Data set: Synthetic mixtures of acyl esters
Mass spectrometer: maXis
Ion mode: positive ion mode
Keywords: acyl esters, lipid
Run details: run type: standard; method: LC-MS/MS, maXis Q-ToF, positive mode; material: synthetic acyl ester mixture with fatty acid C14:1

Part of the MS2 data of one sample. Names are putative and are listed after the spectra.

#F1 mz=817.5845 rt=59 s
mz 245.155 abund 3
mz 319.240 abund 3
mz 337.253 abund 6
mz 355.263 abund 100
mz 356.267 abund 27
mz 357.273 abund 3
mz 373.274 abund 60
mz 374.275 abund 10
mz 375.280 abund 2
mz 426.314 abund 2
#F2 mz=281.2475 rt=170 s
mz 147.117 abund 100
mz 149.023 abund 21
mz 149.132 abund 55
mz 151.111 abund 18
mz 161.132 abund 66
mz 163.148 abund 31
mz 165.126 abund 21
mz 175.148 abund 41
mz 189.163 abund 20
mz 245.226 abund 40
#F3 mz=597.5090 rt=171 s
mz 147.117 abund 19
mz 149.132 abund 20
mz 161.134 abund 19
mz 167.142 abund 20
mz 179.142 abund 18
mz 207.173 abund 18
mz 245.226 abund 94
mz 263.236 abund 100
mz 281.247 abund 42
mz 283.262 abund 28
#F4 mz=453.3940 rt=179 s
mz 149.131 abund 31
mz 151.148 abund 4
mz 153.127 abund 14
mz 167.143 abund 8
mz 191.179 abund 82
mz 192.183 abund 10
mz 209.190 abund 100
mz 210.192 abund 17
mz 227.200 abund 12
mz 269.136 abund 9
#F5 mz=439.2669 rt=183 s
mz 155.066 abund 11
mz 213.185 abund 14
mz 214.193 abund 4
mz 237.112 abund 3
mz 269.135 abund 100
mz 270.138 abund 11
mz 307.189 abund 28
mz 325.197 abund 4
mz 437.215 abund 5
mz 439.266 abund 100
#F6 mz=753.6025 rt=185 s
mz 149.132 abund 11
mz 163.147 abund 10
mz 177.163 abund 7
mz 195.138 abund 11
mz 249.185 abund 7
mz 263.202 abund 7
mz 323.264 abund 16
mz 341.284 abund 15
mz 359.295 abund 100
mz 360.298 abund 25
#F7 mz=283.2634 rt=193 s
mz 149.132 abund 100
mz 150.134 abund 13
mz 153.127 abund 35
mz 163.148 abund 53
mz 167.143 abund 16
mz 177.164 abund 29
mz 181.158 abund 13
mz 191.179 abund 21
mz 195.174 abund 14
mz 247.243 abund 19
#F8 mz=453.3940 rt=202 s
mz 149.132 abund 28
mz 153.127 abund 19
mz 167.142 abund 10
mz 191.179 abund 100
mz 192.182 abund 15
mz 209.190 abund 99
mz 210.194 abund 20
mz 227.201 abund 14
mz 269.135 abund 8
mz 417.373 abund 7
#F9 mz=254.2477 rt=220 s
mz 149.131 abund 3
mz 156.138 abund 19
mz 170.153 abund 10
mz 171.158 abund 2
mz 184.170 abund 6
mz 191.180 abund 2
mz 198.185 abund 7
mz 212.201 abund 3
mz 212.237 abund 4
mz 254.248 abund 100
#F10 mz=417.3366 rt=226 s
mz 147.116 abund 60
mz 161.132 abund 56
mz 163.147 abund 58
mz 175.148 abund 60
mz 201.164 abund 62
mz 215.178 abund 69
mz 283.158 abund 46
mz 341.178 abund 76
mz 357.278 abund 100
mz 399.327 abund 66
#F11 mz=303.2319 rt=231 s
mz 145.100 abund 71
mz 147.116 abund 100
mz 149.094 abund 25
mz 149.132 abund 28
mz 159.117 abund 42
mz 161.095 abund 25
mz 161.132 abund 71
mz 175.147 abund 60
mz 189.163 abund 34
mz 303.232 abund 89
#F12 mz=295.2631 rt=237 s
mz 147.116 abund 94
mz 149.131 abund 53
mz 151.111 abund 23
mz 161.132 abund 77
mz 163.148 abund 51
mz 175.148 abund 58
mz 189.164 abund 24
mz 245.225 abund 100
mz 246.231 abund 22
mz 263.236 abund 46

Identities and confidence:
F1 (817.5845): The ion is C48H81O10+. Confidence 1.00.
Assigned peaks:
  m/z 355.263 C24H35O2+
Structure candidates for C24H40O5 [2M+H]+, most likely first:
  cholic acid, CC(CCC(=O)O)C1CCC2C3C(O)CC4CC(O)CCC4(C)C3CC(O)C12C 0.30
  something else 0.70
F2 (281.2475): C18H33O2+; most likely C18H32O2 as [M+H]+. No structure assigned. Confidence 0.91.
Assigned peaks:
  m/z 245.226 C18H29+ loss of 2 H2O
  m/z 165.126 C11H17O+
  m/z 163.148 C12H19+
  m/z 151.111 C10H15O+
  m/z 149.132 C11H17+
  m/z 147.117 C11H15+
F3 (597.5090): The ion is C36H69O6+.
Assigned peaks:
  m/z 283.262 C18H35O2+
  m/z 281.247 C18H33O2+
  m/z 263.236 C18H31O+
  m/z 245.226 C18H29+
  m/z 207.173 C14H23O+
  m/z 179.142 C12H19O+
  m/z 167.142 C11H19O+
  m/z 149.132 C11H17+
  m/z 147.117 C11H15+
F4 (453.3940): The ion is C28H53O4+. Confidence 0.99.
Assigned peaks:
  m/z 227.200 C14H27O2+
  m/z 209.190 C14H25O+
  m/z 191.179 C14H23+
  m/z 167.143 C11H19O+
  m/z 153.127 C10H17O+
  m/z 149.131 C11H17+
F5 (439.2669): C22H40NaO7+; most likely C22H40O7 as [M+Na]+. No structure assigned. Confidence 0.94.
Assigned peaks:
  m/z 439.266 C22H40NaO7+ precursor
  m/z 269.135 C12H22NaO5+
  m/z 213.185 C13H25O2+
F6 (753.6025): The ion is C48H81O6+.
Assigned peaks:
  m/z 359.295 C24H39O2+
  m/z 341.284 C24H37O+
  m/z 249.185 C16H25O2+
  m/z 195.138 C12H19O2+
  m/z 177.163 C13H21+
  m/z 163.147 C12H19+
  m/z 149.132 C11H17+
F7 (283.2634): C18H35O2+; most likely C18H34O2 as [M+H]+. No structure assigned. Likely class: Fatty Acyls. Confidence 0.99.
Assigned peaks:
  m/z 195.174 C13H23O+ loss of C5H12O
  m/z 181.158 C12H21O+
  m/z 167.143 C11H19O+
  m/z 153.127 C10H17O+
  m/z 149.132 C11H17+
F8 (453.3940): The ion is C28H53O4+. Likely class: Fatty Acyls. Confidence 0.99.
Assigned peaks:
  m/z 417.373 C28H49O2+ loss of 2 H2O
  m/z 227.201 C14H27O2+
  m/z 209.190 C14H25O+
  m/z 191.179 C14H23+
  m/z 167.142 C11H19O+
  m/z 153.127 C10H17O+
  m/z 149.132 C11H17+
F9 (254.2477): The ion is C16H32NO+. Confidence 1.00.
Assigned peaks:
  m/z 254.248 C16H32NO+ precursor
  m/z 212.237 C14H30N+ loss of C2H2O
  m/z 212.201 C13H26NO+ loss of C3H6
  m/z 198.185 C12H24NO+ loss of C4H8
  m/z 191.180 C14H23+ loss of C2H9NO
  m/z 170.153 C10H20NO+ loss of C6H12
  m/z 156.138 C9H18NO+ loss of C7H14
F10 (417.3366): The ion is C27H45O3+. Likely class: Steroids and steroid derivatives. Confidence 1.00.
Assigned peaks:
  m/z 357.278 C24H37O2+ loss of C3H8O
  m/z 215.178 C16H23+
  m/z 201.164 C15H21+
  m/z 175.148 C13H19+
  m/z 163.147 C12H19+
  m/z 161.132 C12H17+
  m/z 147.116 C11H15+
Structure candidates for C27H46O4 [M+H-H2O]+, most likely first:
  CC(C)OC(=O)CCC(C)C1CCC2C3CC(O)C4CC(O)CCC4(C)C3CCC12C (in silico) 0.12
  CC(C)OC(=O)CCC(C)C1CCC2C3C(O)CC4CC(O)CCC4(C)C3CCC12C 0.12
  CC(C)OC1CC2CC(O)CCC2(C)C2CCC3(C)C(C(C)CCC(=O)O)CCC3C12 0.06
  something else 0.70
F11 (303.2319): The ion is C20H31O2+.
Assigned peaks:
  m/z 303.232 C20H31O2+ precursor
  m/z 189.163 C14H21+
  m/z 175.147 C13H19+
  m/z 161.132 C12H17+
  m/z 161.095 C11H13O+
  m/z 159.117 C12H15+
  m/z 149.132 C11H17+
  m/z 147.116 C11H15+
  m/z 145.100 C11H13+
F12 (295.2631): C19H35O2+; most likely C19H34O2 as [M+H]+. No structure assigned. Likely class: Fatty Acyls. Confidence 0.93.
Assigned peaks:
  m/z 263.236 C18H31O+ loss of CH4O
  m/z 245.225 C18H29+ loss of CH6O2
  m/z 163.148 C12H19+
  m/z 161.132 C12H17+
  m/z 151.111 C10H15O+
  m/z 147.116 C11H15+
